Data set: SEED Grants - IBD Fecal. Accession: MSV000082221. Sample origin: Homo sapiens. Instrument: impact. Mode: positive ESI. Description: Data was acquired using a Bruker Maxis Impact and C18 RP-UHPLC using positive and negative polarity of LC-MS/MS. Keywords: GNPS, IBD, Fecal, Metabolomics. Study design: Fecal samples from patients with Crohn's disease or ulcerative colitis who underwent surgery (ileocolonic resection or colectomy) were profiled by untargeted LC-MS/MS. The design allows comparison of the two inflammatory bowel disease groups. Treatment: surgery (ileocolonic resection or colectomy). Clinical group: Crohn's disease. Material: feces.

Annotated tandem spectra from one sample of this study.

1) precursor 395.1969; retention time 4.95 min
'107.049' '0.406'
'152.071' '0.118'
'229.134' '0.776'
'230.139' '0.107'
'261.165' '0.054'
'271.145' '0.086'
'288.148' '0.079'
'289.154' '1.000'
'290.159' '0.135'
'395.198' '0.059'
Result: Fragments: 289.154 C16H21N2O3+, 271.145 C16H19N2O2+, 261.165 C20H21+, 229.134 C14H17N2O+, 152.071 C8H10NO2+, 107.049 C7H7O+. C23H27N2O4+; most likely C23H26N2O4 as [M+H]+. No structure assigned. (p = 0.97)

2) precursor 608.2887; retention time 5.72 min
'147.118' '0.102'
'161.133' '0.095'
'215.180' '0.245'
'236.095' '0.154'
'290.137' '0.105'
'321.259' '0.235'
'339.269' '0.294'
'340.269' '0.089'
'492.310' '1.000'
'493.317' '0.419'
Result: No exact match. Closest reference: a known compound, CC(CCC(=O)NCCS(=O)(=O)O)C1CCC2C3C(O)CC4CC(OS(=O)(=O)O)CCC4(C)C3CCC12C ([M+H]+ 580.2609), shifted by +28.0313 (+C2H4). 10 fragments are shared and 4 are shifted. Likely C28H49NO9S2, observed as [M+H]+. The scaffold is a hypothesis.

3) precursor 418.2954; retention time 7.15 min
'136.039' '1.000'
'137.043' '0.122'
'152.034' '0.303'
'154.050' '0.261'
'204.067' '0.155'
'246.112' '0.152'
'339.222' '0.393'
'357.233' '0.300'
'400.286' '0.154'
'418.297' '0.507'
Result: Assigned ions: 400.286 C25H38NO3+, 246.112 C14H16NO3+, 154.050 C7H8NO3+, 152.034 C7H6NO3+, 136.039 C7H6NO2+. Composition C25H40NO4+; not identified further. Likely class: Benzene and substituted derivatives. (p = 1.00)

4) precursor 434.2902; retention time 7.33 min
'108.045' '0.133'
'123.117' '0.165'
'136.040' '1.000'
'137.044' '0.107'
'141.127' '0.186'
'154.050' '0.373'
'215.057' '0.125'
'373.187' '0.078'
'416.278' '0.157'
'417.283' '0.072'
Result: Composition C25H40NO5+; not identified further. Likely class: Benzene and substituted derivatives. (p = 1.00)
